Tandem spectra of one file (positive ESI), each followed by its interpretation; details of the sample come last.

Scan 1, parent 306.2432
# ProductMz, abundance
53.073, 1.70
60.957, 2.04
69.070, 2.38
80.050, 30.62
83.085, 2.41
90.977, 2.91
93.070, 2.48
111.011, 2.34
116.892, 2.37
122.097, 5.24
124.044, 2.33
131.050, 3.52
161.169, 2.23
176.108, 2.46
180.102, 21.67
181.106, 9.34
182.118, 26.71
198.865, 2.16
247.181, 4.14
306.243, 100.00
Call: Composition C19H32NO2+; not identified further. RT 227 s.
Peak formulas, by exact mass: 306.243 C19H32NO2+ (precursor); 182.118 C10H16NO2+; 180.102 C10H14NO2+; 176.108 C11H14NO+; 131.050 C9H7O+; 122.097 C8H12N+; 93.070 C7H9+; 83.085 C6H11+; 80.050 C5H6N+; 69.070 C5H9+

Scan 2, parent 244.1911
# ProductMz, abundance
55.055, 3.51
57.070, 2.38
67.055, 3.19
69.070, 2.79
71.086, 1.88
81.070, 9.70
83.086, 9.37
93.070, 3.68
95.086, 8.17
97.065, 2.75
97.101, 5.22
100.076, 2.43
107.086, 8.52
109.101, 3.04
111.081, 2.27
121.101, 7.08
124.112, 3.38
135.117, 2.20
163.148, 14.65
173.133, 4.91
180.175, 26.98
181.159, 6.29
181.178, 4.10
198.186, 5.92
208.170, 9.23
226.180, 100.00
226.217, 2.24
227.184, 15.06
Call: C13H26NO3+; most likely C13H25NO3 as [M+H]+. No structure assigned. Class: Fatty Acyls. RT 228 s.
Peak formulas, by exact mass: 226.180 C13H24NO2+ (loss of H2O); 208.170 C13H22NO+ (loss of 2 H2O); 198.186 C12H24NO+ (loss of CH2O2); 181.159 C12H21O+ (loss of CH5NO2); 180.175 C12H22N+ (loss of CH2O2 + H2O); 173.133 C13H17+ (loss of H9NO3); 163.148 C12H19+ (loss of CH7NO3); 121.101 C9H13+; 107.086 C8H11+; 97.101 C7H13+; 95.086 C7H11+; 83.086 C6H11+; 81.070 C6H9+
Possible structures for C13H25NO3 [M+H]+ (probability): 13-amino-13-oxotridecanoic acid, NC(=O)CCCCCCCCCCCC(=O)O (in silico): 21%; not listed: 79%

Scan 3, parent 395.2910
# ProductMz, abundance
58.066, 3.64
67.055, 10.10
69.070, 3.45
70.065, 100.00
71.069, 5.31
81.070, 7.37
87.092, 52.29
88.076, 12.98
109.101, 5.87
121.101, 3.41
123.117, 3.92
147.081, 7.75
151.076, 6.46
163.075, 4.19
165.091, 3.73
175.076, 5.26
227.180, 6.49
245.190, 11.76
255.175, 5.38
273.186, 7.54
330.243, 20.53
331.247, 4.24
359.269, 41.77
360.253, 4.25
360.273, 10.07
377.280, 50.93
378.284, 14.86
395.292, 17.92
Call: C22H39N2O4+; most likely C22H38N2O4 as [M+H]+. No structure assigned. RT 229 s.
Peak formulas, by exact mass: 395.292 C22H39N2O4+ (precursor); 377.280 C22H37N2O3+ (loss of H2O); 360.253 C22H34NO3+ (loss of H2O + NH3); 359.269 C22H35N2O2+ (loss of 2 H2O); 330.243 C21H32NO2+ (loss of CH7NO2); 245.190 C17H25O+; 175.076 C11H11O2+; 163.075 C10H11O2+; 151.076 C9H11O2+; 147.081 C10H11O+; 109.101 C8H13+; 88.076 C4H10NO+; 87.092 C4H11N2+; 81.070 C6H9+; 70.065 C4H8N+; 67.055 C5H7+

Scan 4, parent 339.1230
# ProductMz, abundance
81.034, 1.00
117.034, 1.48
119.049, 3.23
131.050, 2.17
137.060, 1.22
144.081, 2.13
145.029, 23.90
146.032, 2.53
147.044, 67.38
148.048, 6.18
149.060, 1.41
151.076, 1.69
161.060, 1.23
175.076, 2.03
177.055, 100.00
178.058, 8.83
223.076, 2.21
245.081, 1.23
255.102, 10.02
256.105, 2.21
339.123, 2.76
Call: Level 2: Demethoxycurcumin | C20H18O5 | [M+H]+ | COc1cc(C=CC(=O)CC(=O)C=Cc2ccc(O)cc2)ccc1O. Class: Diarylheptanoids. RT 229 s.
Peak formulas, by exact mass: 339.123 C20H19O5+ (precursor); 255.102 C16H15O3+ (loss of C4H4O2); 223.076 C15H11O2+; 177.055 C10H9O3+ feruloyl acylium; 175.076 C11H11O2+; 161.060 C10H9O2+ from *CC(=O)C=Cc1ccc(O)cc1; 151.076 C9H11O2+; 149.060 C9H9O2+; 147.044 C9H7O2+ coumaroyl acylium; 145.029 C9H5O2+; 137.060 C8H9O2+; 131.050 C9H7O+; 119.049 C8H7O+ from *C=Cc1ccc(O)cc1; 117.034 C8H5O+

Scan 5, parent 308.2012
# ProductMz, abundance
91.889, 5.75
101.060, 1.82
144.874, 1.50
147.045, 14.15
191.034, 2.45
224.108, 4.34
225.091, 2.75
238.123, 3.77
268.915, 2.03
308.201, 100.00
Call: No confident match or formula. RT 232 s.

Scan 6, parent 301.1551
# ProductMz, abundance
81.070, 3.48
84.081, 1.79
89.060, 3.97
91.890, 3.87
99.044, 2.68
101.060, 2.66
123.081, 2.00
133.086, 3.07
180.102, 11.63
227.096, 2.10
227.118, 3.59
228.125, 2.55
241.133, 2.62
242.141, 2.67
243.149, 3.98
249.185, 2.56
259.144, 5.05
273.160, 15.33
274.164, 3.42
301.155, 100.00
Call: Composition C17H21N2O3+; not identified further. May be an in-source fragment. RT 234 s.
Peak formulas, by exact mass: 301.155 C17H21N2O3+ (precursor); 273.160 C16H21N2O2+ (loss of CO); 259.144 C15H19N2O2+ (loss of C2H2O); 243.149 C15H19N2O+ (loss of C2H2O2); 241.133 C15H17N2O+ (loss of C2H4O2); 228.125 C14H16N2O+•; 227.118 C14H15N2O+ (loss of C3H6O2); 180.102 C10H14NO2+; 123.081 C8H11O+; 101.060 C5H9O2+; 99.044 C5H7O2+; 84.081 C5H10N+; 81.070 C6H9+

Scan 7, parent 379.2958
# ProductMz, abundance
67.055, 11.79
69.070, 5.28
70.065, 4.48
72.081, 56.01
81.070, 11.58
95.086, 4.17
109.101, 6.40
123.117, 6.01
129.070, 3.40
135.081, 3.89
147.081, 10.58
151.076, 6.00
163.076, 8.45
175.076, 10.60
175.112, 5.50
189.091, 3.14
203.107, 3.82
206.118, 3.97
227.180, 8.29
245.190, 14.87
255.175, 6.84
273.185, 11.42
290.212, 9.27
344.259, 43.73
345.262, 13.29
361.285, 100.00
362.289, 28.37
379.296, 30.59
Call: C22H39N2O3+; most likely C22H38N2O3 as [M+H]+. No structure assigned. RT 234 s.
Peak formulas, by exact mass: 379.296 C22H39N2O3+ (precursor); 361.285 C22H37N2O2+ (loss of H2O); 344.259 C22H34NO2+ (loss of H2O + NH3); 290.212 C18H28NO2+ (loss of C4H11NO); 245.190 C17H25O+; 175.112 C12H15O+; 175.076 C11H11O2+; 163.076 C10H11O2+; 151.076 C9H11O2+; 147.081 C10H11O+; 123.117 C9H15+; 109.101 C8H13+; 95.086 C7H11+; 81.070 C6H9+; 72.081 C4H10N+; 70.065 C4H8N+; 69.070 C5H9+; 67.055 C5H7+

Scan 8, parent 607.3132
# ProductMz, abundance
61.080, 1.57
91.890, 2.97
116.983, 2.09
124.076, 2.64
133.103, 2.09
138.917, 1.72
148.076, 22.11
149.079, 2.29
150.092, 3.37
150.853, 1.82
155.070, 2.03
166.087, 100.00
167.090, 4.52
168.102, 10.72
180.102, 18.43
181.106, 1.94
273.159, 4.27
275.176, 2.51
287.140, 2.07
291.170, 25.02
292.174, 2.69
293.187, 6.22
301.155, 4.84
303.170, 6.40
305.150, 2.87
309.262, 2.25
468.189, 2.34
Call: Composition C33H43N4O7+; not identified further. Class: Tetrapyrroles and derivatives. RT 235 s.
Peak formulas, by exact mass: 303.170 C17H23N2O3+; 301.155 C17H21N2O3+; 293.187 C16H25N2O3+; 291.170 C16H23N2O3+; 180.102 C10H14NO2+; 168.102 C9H14NO2+; 166.087 C9H12NO2+; 148.076 C9H10NO+

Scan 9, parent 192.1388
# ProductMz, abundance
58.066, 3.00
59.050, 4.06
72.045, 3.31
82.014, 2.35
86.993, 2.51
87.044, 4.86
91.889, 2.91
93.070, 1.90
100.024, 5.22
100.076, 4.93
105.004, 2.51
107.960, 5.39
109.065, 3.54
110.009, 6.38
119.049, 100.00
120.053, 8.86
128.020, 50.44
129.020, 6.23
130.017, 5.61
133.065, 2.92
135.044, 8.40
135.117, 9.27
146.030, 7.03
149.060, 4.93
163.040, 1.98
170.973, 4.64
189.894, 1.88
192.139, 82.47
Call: Composition C12H18NO+; not identified further. Class: Benzene and substituted derivatives. RT 238 s.
Peak formulas, by exact mass: 192.139 C12H18NO+ (precursor); 135.117 C10H15+ (loss of C2H3NO); 119.049 C8H7O+ (loss of C4H11N); 100.076 C5H10NO+ (loss of C7H8); 59.050 C3H7O+

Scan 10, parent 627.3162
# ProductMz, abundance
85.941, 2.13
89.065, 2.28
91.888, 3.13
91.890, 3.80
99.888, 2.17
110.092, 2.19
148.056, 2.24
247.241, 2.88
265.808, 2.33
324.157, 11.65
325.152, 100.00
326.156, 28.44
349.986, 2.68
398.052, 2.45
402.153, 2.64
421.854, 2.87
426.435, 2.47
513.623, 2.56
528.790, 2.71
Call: No confident match or formula. RT 240 s.

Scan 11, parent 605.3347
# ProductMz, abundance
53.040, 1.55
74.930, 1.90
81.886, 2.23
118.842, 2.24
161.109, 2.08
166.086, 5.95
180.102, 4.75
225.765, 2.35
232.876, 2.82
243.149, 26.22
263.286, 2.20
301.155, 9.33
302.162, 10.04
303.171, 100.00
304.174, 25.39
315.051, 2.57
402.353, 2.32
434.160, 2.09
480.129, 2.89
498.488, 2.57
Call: Not annotated. RT 240 s.

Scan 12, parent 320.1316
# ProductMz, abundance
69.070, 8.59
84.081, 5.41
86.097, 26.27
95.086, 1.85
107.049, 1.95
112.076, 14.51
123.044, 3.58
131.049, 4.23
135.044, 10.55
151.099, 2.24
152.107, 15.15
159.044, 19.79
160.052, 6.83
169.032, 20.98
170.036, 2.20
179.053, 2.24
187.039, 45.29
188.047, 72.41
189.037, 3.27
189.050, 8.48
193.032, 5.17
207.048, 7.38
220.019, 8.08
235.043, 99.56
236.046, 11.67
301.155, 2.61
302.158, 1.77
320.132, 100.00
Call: C17H22NO3S+; most likely C17H21NO3S as [M+H]+. No structure assigned. RT 240 s.
Peak formulas, by exact mass: 320.132 C17H22NO3S+ (precursor); 235.043 C12H11O3S+ (loss of C5H11N); 207.048 C11H11O2S+; 193.032 C10H9O2S+; 188.047 C11H8O3+•; 187.039 C11H7O3+; 169.032 C8H9O2S+; 159.044 C10H7O2+; 152.107 C9H14NO+; 135.044 C8H7O2+; 131.049 C9H7O+; 112.076 C6H10NO+; 86.097 C5H12N+; 84.081 C5H10N+; 69.070 C5H9+

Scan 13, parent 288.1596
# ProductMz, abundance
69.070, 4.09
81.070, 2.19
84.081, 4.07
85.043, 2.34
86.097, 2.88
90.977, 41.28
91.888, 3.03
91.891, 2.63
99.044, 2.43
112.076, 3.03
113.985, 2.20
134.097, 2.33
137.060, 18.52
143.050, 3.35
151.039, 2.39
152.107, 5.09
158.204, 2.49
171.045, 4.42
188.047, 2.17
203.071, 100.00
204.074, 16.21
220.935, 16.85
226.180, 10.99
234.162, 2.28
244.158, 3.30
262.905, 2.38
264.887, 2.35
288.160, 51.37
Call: Composition C17H22NO3+; not identified further. Class: Phenols. RT 241 s.
Peak formulas, by exact mass: 288.160 C17H22NO3+ (precursor); 203.071 C12H11O3+ (loss of C5H11N); 171.045 C11H7O2+; 152.107 C9H14NO+; 137.060 C8H9O2+; 84.081 C5H10N+; 69.070 C5H9+

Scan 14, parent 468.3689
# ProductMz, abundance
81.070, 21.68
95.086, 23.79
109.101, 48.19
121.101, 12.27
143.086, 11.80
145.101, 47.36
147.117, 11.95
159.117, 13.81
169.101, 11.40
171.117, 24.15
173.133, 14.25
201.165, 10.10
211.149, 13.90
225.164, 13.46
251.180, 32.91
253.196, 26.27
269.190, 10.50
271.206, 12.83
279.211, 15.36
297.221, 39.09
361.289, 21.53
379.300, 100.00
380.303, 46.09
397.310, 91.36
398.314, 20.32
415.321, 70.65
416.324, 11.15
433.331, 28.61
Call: C27H50NO5+; most likely C27H46O5 as [M+NH4]+. No structure assigned. Class: Steroids and steroid derivatives. RT 245 s.
Peak formulas, by exact mass: 415.321 C27H43O3+ (loss of 2 H2O + NH3); 397.310 C27H41O2+ (loss of H9NO3); 379.300 C27H39O+ (loss of H11NO4); 253.196 C19H25+; 251.180 C19H23+; 225.164 C17H21+; 211.149 C16H19+; 201.165 C15H21+; 173.133 C13H17+; 171.117 C13H15+; 169.101 C13H13+; 159.117 C12H15+; 147.117 C11H15+; 145.101 C11H13+; 143.086 C11H11+; 121.101 C9H13+; 109.101 C8H13+; 95.086 C7H11+; 81.070 C6H9+

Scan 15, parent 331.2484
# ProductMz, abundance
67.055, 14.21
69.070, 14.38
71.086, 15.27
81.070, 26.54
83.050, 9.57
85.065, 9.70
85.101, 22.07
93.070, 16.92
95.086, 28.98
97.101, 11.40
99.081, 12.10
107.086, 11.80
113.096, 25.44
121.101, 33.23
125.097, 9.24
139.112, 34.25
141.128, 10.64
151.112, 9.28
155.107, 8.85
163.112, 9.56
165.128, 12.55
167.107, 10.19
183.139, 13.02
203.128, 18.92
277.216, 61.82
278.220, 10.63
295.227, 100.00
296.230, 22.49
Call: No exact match. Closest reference: FA 18:1;O2 ([M+H]+ 315.2530), shifted by +15.9949 (+O). So [M+H]+ of C18H34O5. The scaffold is a hypothesis. RT 245 s.
Peak formulas, by exact mass: 295.227 C18H31O3+ (loss of 2 H2O); 277.216 C18H29O2+ (loss of 3 H2O); 203.128 C10H19O4+; 183.139 C11H19O2+; 167.107 C10H15O2+; 165.128 C11H17O+; 163.112 C11H15O+; 151.112 C10H15O+; 139.112 C9H15O+; 125.097 C8H13O+; 121.101 C9H13+; 113.096 C7H13O+; 107.086 C8H11+; 99.081 C6H11O+; 97.101 C7H13+; 95.086 C7H11+; 93.070 C7H9+; 85.101 C6H13+; 85.065 C5H9O+; 83.050 C5H7O+; 81.070 C6H9+; 71.086 C5H11+; 69.070 C5H9+; 67.055 C5H7+

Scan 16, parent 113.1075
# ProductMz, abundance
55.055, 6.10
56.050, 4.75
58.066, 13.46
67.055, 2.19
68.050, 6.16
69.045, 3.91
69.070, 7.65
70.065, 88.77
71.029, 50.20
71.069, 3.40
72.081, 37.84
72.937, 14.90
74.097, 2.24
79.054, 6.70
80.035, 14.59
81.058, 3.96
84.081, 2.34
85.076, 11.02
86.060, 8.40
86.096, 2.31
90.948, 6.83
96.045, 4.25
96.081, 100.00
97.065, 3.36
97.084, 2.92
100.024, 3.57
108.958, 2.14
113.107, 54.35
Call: Composition C6H13N2+; not identified further. RT 248 s.
Peak formulas, by exact mass: 113.107 C6H13N2+ (precursor); 96.081 C6H10N+ (loss of NH3); 85.076 C4H9N2+ (loss of C2H4); 72.081 C4H10N+ (loss of C2H3N); 70.065 C4H8N+ (loss of C2H5N); 69.070 C5H9+ (loss of CH4N2); 68.050 C4H6N+ (loss of C2H7N); 58.066 C3H8N+ (loss of C3H5N); 56.050 C3H6N+ (loss of C3H7N); 55.055 C4H7+ (loss of C2H6N2)

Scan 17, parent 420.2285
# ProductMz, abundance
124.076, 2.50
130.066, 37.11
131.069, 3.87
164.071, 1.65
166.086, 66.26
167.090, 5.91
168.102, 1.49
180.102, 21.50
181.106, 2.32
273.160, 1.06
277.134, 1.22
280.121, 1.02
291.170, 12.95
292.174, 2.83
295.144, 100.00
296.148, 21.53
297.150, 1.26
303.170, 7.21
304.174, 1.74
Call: Ion formula probably C25H30N3O3+. RT 251 s.
Peak formulas, by exact mass: 303.170 C17H23N2O3+; 295.144 C18H19N2O2+; 291.170 C16H23N2O3+; 180.102 C10H14NO2+; 166.086 C9H12NO2+; 130.066 C9H8N+

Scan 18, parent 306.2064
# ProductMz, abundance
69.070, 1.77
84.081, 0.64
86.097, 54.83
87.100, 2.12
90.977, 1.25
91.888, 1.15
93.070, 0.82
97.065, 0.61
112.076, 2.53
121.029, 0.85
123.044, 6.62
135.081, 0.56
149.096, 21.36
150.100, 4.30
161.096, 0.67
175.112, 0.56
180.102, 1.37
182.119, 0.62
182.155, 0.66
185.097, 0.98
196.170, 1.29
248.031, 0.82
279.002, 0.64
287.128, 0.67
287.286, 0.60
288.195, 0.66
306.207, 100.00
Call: C18H28NO3+; most likely C18H27NO3 as [M+H]+. No structure assigned. Class: Piperidines. RT 251 s.
Peak formulas, by exact mass: 306.207 C18H28NO3+ (precursor); 149.096 C10H13O+; 123.044 C7H7O2+; 112.076 C6H10NO+; 86.097 C5H12N+
Possible structures for C18H27NO3 [M+H]+ (probability): O=C(CCCCCCc1ccc(O)c(O)c1)N1CCCCC1 (in silico): 23%; not listed: 77%

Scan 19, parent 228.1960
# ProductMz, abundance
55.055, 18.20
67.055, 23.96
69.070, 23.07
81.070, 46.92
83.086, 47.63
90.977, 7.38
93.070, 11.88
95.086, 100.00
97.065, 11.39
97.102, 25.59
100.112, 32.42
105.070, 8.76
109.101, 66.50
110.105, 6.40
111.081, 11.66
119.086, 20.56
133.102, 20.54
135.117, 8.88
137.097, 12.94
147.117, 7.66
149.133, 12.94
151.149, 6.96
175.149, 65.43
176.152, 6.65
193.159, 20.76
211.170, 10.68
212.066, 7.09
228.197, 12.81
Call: Composition C13H26NO2+; not identified further. Class: Fatty Acyls. RT 254 s.
Peak formulas, by exact mass: 228.197 C13H26NO2+ (precursor); 211.170 C13H23O2+ (loss of NH3); 193.159 C13H21O+ (loss of H2O + NH3); 175.149 C13H19+ (loss of 2 H2O + NH3); 151.149 C11H19+ (loss of C2H7NO2); 149.133 C11H17+ (loss of C2H9NO2); 147.117 C11H15+ (loss of C2H11NO2); 135.117 C10H15+ (loss of C3H11NO2); 133.102 C10H13+ (loss of C3H13NO2); 119.086 C9H11+; 111.081 C7H11O+; 109.101 C8H13+; 105.070 C8H9+; 100.112 C6H14N+; 97.102 C7H13+; 97.065 C6H9O+; 95.086 C7H11+; 93.070 C7H9+; 83.086 C6H11+; 81.070 C6H9+; 69.070 C5H9+; 67.055 C5H7+; 55.055 C4H7+

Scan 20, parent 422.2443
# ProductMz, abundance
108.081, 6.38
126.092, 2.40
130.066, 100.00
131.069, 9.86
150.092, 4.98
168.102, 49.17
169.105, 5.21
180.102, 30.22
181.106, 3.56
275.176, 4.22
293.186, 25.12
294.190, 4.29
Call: C25H32N3O3+; most likely C25H31N3O3 as [M+H]+. No structure assigned. RT 254 s.
Peak formulas, by exact mass: 293.186 C16H25N2O3+; 275.176 C16H23N2O2+; 180.102 C10H14NO2+; 168.102 C9H14NO2+; 150.092 C9H12NO+; 130.066 C9H8N+; 108.081 C7H10N+

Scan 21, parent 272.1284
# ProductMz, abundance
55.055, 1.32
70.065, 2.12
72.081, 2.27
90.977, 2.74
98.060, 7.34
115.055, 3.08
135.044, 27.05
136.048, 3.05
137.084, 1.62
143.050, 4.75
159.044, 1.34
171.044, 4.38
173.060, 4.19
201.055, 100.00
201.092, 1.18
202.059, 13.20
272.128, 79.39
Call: Level 3: C16H17NO3 | [M+H]+ | Piperyline or isomer | O=C(C=CC=Cc1ccc2c(c1)OCO2)N1CCCC1. Class: Organoheterocyclic compounds > Benzodioxoles. RT 255 s.
Peak formulas, by exact mass: 272.128 C16H18NO3+ (precursor); 201.055 C12H9O3+ (loss of C4H9N); 173.060 C11H9O2+ (loss of C5H9NO); 171.044 C11H7O2+; 159.044 C10H7O2+; 143.050 C10H7O+; 135.044 C8H7O2+; 115.055 C9H7+; 98.060 C5H8NO+

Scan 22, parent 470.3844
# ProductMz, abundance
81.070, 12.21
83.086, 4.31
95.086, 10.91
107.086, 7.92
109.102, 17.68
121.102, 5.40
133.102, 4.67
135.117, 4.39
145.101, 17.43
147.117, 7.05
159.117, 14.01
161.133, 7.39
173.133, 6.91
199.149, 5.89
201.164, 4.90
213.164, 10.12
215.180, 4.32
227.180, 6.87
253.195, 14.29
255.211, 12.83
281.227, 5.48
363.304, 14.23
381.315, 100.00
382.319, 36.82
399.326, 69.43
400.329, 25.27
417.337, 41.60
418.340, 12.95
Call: C27H52NO5+; most likely C27H48O5 as [M+NH4]+. No structure assigned. Class: Steroids and steroid derivatives. RT 261 s.
Peak formulas, by exact mass: 417.337 C27H45O3+ (loss of 2 H2O + NH3); 399.326 C27H43O2+ (loss of H9NO3); 381.315 C27H41O+ (loss of H11NO4); 255.211 C19H27+; 253.195 C19H25+; 227.180 C17H23+; 215.180 C16H23+; 213.164 C16H21+; 201.164 C15H21+; 199.149 C15H19+; 173.133 C13H17+; 161.133 C12H17+; 159.117 C12H15+; 147.117 C11H15+; 145.101 C11H13+; 135.117 C10H15+; 133.102 C10H13+; 121.102 C9H13+; 109.102 C8H13+; 107.086 C8H11+; 95.086 C7H11+; 83.086 C6H11+; 81.070 C6H9+
Possible structures for C27H48O5 [M+NH4]+ (probability): 5beta-Bufol, CC(CCCC(C)(O)CO)C1CCC2C3C(O)CC4CC(O)CCC4(C)C3CC(O)C12C: 14%; 5b-Cholestane-3a,7a,12a,24,25-pentol, CC(CCC(O)C(C)(C)O)C1CCC2C3C(O)CC4CC(O)CCC4(C)C3CC(O)C12C: 8%; 5b-Cholestane-3a,7a,12a,23R,25-pentol, CC(CC(O)CC(C)(C)O)C1CCC2C3C(O)CC4CC(O)CCC4(C)C3CC(O)C12C: 5%; 5beta-cholestane-3alpha,7alpha,12alpha,24,26-pentol, CC(CO)C(O)CCC(C)C1CCC2C3C(O)CC4CC(O)CCC4(C)C3CC(O)C12C: 4%; not listed: 69%

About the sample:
Organism or sample type: Homo sapiens
Mass spectrometer: Q Exactive
Preparation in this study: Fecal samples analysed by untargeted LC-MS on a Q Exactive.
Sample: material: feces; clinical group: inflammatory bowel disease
Title: IBD Stool Samples Metabolomics
Keywords: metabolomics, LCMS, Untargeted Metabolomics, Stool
